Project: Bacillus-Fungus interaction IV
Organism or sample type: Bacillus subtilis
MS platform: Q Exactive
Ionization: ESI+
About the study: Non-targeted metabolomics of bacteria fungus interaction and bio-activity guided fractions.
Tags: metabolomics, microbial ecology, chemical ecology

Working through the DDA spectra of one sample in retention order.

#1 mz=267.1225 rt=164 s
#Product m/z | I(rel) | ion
115.0391 | 23 | C5H7O3+ loss of C9H12O2
123.0440 | 12 | C7H7O2+ loss of C7H12O3
137.0598 | 14 | C8H9O2+ loss of C6H10O3
165.0549 | 34 | C9H9O3+ loss of C5H10O2
191.1071 | 15 | C12H15O2+ loss of C2H4O3
219.1018 | 26 | C13H15O3+ loss of CH4O2
221.1172 | 20 | C13H17O3+ loss of CH2O2
231.1019 | 26 | C14H15O3+ loss of 2 H2O
249.1124 | 100 | C14H17O4+ loss of H2O
267.1231 | 30 | C14H19O5+ precursor
Result: The ion is C14H19O5+. Estimated probability 1.00.

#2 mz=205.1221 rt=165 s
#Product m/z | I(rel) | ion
93.0700 | 24 | C7H9+ loss of C6H8O2
117.0702 | 9 | C9H9+ loss of C4H8O2
119.0854 | 9 | C9H11+ loss of C4H6O2
121.0648 | 35 | C8H9O+ loss of C5H8O
151.1118 | 63 | C10H15O+ loss of C3H2O
159.1170 | 31 | C12H15+ loss of CH2O2
163.1119 | 13 | C11H15O+ loss of C2H2O
177.1275 | 21 | C12H17O+ loss of CO
188.0708 | 10 | 
205.1222 | 100 | C13H17O2+ precursor
Result: The ion is C13H17O2+. Estimated probability 0.99.

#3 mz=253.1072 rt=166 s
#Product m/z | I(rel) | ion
119.0855 | 15 | C9H11+ loss of C4H6O5
147.0804 | 5 | C10H11O+ loss of C3H6O4
191.0703 | 16 | C11H11O3+ loss of C2H6O2
193.0495 | 100 | C10H9O4+ loss of C3H8O
209.0808 | 16 | C11H13O4+ loss of C2H4O
Result: C13H17O5+; most likely C13H16O5 as [M+H]+. No structure assigned. Likely class: Organooxygen compounds. Estimated probability 0.99.
Ranked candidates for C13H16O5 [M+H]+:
4-(3-hydroxybutanoyl)-3-methoxy-5-methylbenzoic acid, COc1cc(C(=O)O)cc(C)c1C(=O)CC(C)O 0.50
Pyrenochaetic acid E, COc1cc(C(=O)O)cc(C)c1C(=O)CCCO 0.03
none of these 0.47

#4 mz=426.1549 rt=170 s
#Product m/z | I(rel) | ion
125.0235 | 19 | C6H5O3+
167.0342 | 28 | C8H7O4+
188.1072 | 5 | C12H14NO+
244.0972 | 34 | C14H14NO3+ loss of C9H10O4
258.1129 | 4 | C15H16NO3+ loss of C8H8O4
260.1284 | 19 | C15H18NO3+ loss of C8H6O4
286.1078 | 100 | C16H16NO4+ loss of C7H8O3
384.1442 | 21 | C21H22NO6+ loss of C2H2O
Result: The ion is C23H24NO7+. Estimated probability 0.97.

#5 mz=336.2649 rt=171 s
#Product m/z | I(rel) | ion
84.0809 | 4 | C5H10N+
110.0965 | 9 | C7H12N+
220.1706 | 14 | C14H22NO+ loss of C5H12N2O
222.1488 | 19 | C13H20NO2+ loss of C6H14N2
248.1644 | 15 | C15H22NO2+ loss of C4H12N2
265.1909 | 8 | C15H25N2O2+ loss of C4H9N
291.2438 | 4 | C18H31N2O+ loss of CH3NO
319.2384 | 100 | C19H31N2O2+ loss of NH3
336.2639 | 32 | C19H34N3O2+ precursor
Result: C19H34N3O2+; most likely C19H33N3O2 as [M+H]+. No structure assigned. Estimated probability 0.73.

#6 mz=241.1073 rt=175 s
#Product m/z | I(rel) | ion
123.0441 | 28 | C7H7O2+ loss of C5H10O3
141.0547 | 10 | C7H9O3+ loss of C5H8O2
155.0704 | 13 | C8H11O3+ loss of C4H6O2
165.0548 | 16 | C9H9O3+ loss of C3H8O2
167.0340 | 21 | C8H7O4+ loss of C4H10O
169.0497 | 6 | C8H9O4+ loss of C4H8O
183.0654 | 11 | C9H11O4+ loss of C3H6O
191.0703 | 5 | C11H11O3+ loss of CH6O2
209.0810 | 22 | C11H13O4+ loss of CH4O
241.1073 | 100 | C12H17O5+ precursor
Result: C12H17O5+; most likely C12H16O5 as [M+H]+. No structure assigned. Estimated probability 0.95.
Ranked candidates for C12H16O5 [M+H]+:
Pyrenocine E, COc1cc(=O)oc(C)c1C(=O)CC(C)OC 0.10
5-methoxycochlione B, COC1C2=C(OC(C)(C)CC2=O)C2OC2C1O 0.06
none of these 0.84

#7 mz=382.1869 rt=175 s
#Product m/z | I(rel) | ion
83.0495 | 13 | C5H7O+
190.1230 | 12 | C12H16NO+ loss of C7H12O6
206.1182 | 15 | C12H16NO2+ loss of C7H12O5
234.1129 | 11 | C13H16NO3+ loss of C6H12O4
280.1184 | 63 | C14H18NO5+ loss of C5H10O2
298.1286 | 18 | C14H20NO6+ loss of C5H8O
318.1705 | 14 | C18H24NO4+ loss of CH2O2 + H2O
320.1865 | 10 | C18H26NO4+ loss of CH2O3
346.1656 | 14 | C19H24NO5+ loss of 2 H2O
364.1760 | 100 | C19H26NO6+ loss of H2O
Result: C19H28NO7+; most likely C19H27NO7 as [M+H]+. No structure assigned. Estimated probability 0.85.

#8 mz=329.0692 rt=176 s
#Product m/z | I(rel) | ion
123.0442 | 6 | C7H7O2+
141.0546 | 9 | C7H9O3+ loss of C7H8O4S
171.0289 | 6 | C7H7O5+ loss of C7H10O2S
191.0703 | 8 | C11H11O3+ loss of C3H6O4S
209.0810 | 100 | C11H13O4+ loss of C3H4O3S
251.0368 | 7 | C12H11O4S+ loss of C2H6O3
277.0711 | 8 | C14H13O6+ loss of H4OS
297.0431 | 17 | C13H13O6S+ loss of CH4O
311.0582 | 14 | C14H15O6S+ loss of H2O
329.0692 | 44 | C14H17O7S+ precursor
Result: The ion is C14H17O7S+. Estimated probability 0.98.

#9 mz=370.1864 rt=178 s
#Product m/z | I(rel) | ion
85.0649 | 16 | C5H9O+
150.0914 | 100 | C9H12NO+
204.1020 | 22 | C12H14NO2+ loss of C6H14O5
222.1126 | 25 | C12H16NO3+ loss of C6H12O4
240.1232 | 45 | C12H18NO4+ loss of C6H10O3
258.1334 | 17 | C12H20NO5+ loss of C6H8O2
306.1700 | 20 | C17H24NO4+ loss of CH2O2 + H2O
324.1808 | 38 | C17H26NO5+ loss of CH2O2
342.1911 | 47 | C17H28NO6+ loss of CO
352.1760 | 14 | C18H26NO6+ loss of H2O
Result: C18H28NO7+; most likely C18H27NO7 as [M+H]+. No structure assigned. Estimated probability 0.83.

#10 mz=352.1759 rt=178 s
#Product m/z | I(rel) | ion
85.0649 | 19 | C5H9O+
132.0810 | 15 | C9H10N+
148.0759 | 14 | C9H10NO+
150.0916 | 100 | C9H12NO+
176.1072 | 19 | C11H14NO+ loss of C7H12O5
204.1021 | 43 | C12H14NO2+ loss of C6H12O4
222.1130 | 51 | C12H16NO3+ loss of C6H10O3
240.1235 | 27 | C12H18NO4+ loss of C6H8O2
306.1702 | 35 | C17H24NO4+ loss of CH2O2
352.1759 | 45 | C18H26NO6+ precursor
Result: C18H26NO6+; most likely C18H25NO6 as [M+H]+. No structure assigned. Estimated probability 0.79.

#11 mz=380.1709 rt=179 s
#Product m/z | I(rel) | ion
141.0547 | 29 | C7H9O3+
153.0547 | 100 | C8H9O3+
183.0651 | 11 | C9H11O4+ loss of C10H15NO3
195.0653 | 100 | C10H11O4+ loss of C9H15NO3
209.0810 | 5 | C11H13O4+ loss of C8H13NO3
293.1020 | 8 | C15H17O6+ loss of C4H9NO
335.1129 | 5 | C17H19O7+ loss of C2H7N
Result: Tentative composition C19H26NO7+. Estimated probability 0.58.

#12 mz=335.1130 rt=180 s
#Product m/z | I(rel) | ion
141.0547 | 19 | C7H9O3+ loss of C10H10O4
153.0548 | 100 | C8H9O3+ loss of C9H10O4
167.0704 | 4 | C9H11O3+ loss of C8H8O4
183.0653 | 9 | C9H11O4+ loss of C8H8O3
195.0653 | 40 | C10H11O4+ loss of C7H8O3
209.0809 | 5 | C11H13O4+ loss of C6H6O3
Result: C17H19O7+; most likely C17H18O7 as [M+H]+. No structure assigned. Estimated probability 0.98.

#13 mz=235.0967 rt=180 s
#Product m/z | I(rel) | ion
133.0649 | 41 | C9H9O+ loss of C4H6O3
135.0805 | 100 | C9H11O+ loss of C4H4O3
151.0755 | 24 | C9H11O2+ loss of C4H4O2
163.1118 | 44 | C11H15O+ loss of C2O3
176.0834 | 75 | C11H12O2+•
179.0704 | 92 | C10H11O3+ loss of C3H4O
191.1067 | 36 | C12H15O2+ loss of CO2
193.0497 | 72 | C10H9O4+ loss of C3H6
217.0862 | 26 | C13H13O3+ loss of H2O
235.0967 | 95 | C13H15O4+ precursor
Result: The ion is C13H15O4+. Estimated probability 1.00.

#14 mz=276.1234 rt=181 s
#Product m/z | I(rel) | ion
133.0649 | 8 | C9H9O+ loss of C6H9NO3
135.0805 | 25 | C9H11O+ loss of C6H7NO3
163.1118 | 18 | C11H15O+ loss of C4H3NO3
176.0833 | 24 | C11H12O2+•
179.0704 | 57 | C10H11O3+ loss of C5H7NO
191.1068 | 31 | C12H15O2+ loss of C3H3NO2
207.1018 | 35 | C12H15O3+ loss of C3H3NO
217.0863 | 7 | C13H13O3+ loss of C2H5NO
235.0966 | 11 | C13H15O4+ loss of C2H3N
276.1233 | 100 | C15H18NO4+ precursor
Result: The ion is C15H18NO4+. Estimated probability 0.97.

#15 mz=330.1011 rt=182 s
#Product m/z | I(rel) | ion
166.0864 | 27 | C9H12NO2+ loss of C5H8O4S
190.0863 | 9 | C11H12NO2+ loss of C3H8O4S
209.0811 | 13 | C11H13O4+ loss of C3H7NO2S
224.0743 | 100 | C11H14NO2S+ loss of C3H6O4
238.0536 | 8 | C11H12NO3S+ loss of C3H8O3
252.0691 | 60 | C12H14NO3S+ loss of C2H6O3
254.0850 | 14 | C12H16NO3S+ loss of C2H4O3
270.0799 | 27 | C12H16NO4S+ loss of C2H4O2
286.1104 | 8 | C13H20NO4S+ loss of CO2
298.0745 | 9 | C13H16NO5S+ loss of CH4O
Result: C14H20NO6S+; most likely C14H19NO6S as [M+H]+. No structure assigned. Likely class: Carboxylic acids and derivatives. Estimated probability 0.93.

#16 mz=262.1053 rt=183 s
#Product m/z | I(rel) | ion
90.9768 | 24 | 
200.1043 | 8 | C11H15NNaO+ loss of CH2O3
216.1010 | 16 | 
232.0943 | 8 | C11H15NNaO3+ loss of CH2O
244.0949 | 99 | C12H15NNaO3+ loss of H2O
262.1055 | 100 | C12H17NNaO4+ precursor
Result: C12H17NNaO4+; most likely C12H17NO4 as [M+Na]+. No structure assigned. Estimated probability 0.97.
Ranked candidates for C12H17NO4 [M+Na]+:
1-(5-carboxypentyl)pyrraline, O=Cc1ccc(CO)n1CCCCCC(=O)O 0.05
CC(NC(Cc1ccccc1)C(=O)O)C(O)O 0.05
none of these 0.90

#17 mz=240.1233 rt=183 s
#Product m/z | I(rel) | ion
82.0654 | 33 | C5H8N+ loss of C7H10O4
94.0652 | 15 | C6H8N+ loss of C6H10O4
95.0492 | 5 | C6H7O+ loss of C6H11NO3
110.0602 | 41 | C6H8NO+ loss of C6H10O3
113.0599 | 13 | C6H9O2+ loss of C6H9NO2
138.0551 | 95 | C7H8NO2+ loss of C5H10O2
148.1122 | 33 | C10H14N+ loss of C2H4O4
194.1177 | 100 | C11H16NO2+ loss of CH2O2
Result: C12H18NO4+; most likely C12H17NO4 as [M+H]+. No structure assigned. Estimated probability 0.95.

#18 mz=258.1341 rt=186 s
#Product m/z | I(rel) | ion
93.0701 | 19 | C7H9+ loss of C5H11NO5
95.0857 | 100 | C7H11+ loss of C5H9NO5
104.0343 | 90 | C3H6NO3+ loss of C9H14O2
109.1013 | 43 | C8H13+ loss of C4H7NO5
112.1125 | 10 | C7H14N+ loss of C5H6O5
119.0855 | 15 | C9H11+ loss of C3H9NO5
126.1285 | 9 | C8H16N+ loss of C4H4O5
137.0964 | 64 | C9H13O+ loss of C3H7NO4
198.1128 | 44 | C10H16NO3+ loss of C2H4O2
258.1342 | 63 | C12H20NO5+ precursor
Result: C12H20NO5+; most likely C12H19NO5 as [M+H]+. No structure assigned. Likely class: Carboxylic acids and derivatives. Estimated probability 0.87.

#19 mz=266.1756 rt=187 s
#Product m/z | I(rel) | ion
85.0650 | 15 | C5H9O+ loss of C10H15NO2
101.0598 | 5 | C5H9O2+ loss of C10H15NO
122.0964 | 6 | C8H12N+ loss of C7H12O3
124.0394 | 8 | C6H6NO2+ loss of C9H18O
129.0912 | 22 | C7H13O2+ loss of C8H11NO
149.0348 | 5 | 
164.1072 | 37 | C10H14NO+ loss of C5H10O2
182.1178 | 31 | C10H16NO2+ loss of C5H8O
248.1645 | 17 | C15H22NO2+ loss of H2O
266.1753 | 100 | C15H24NO3+ precursor
Result: The ion is C15H24NO3+. Estimated probability 0.99.

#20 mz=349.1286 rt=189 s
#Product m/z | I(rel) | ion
141.0547 | 14 | C7H9O3+
167.0705 | 100 | C9H11O3+ loss of C9H10O4
183.0651 | 5 | C9H11O4+ loss of C9H10O3
209.0811 | 48 | C11H13O4+ loss of C7H8O3
Result: The ion is C18H21O7+. Estimated probability 1.00.
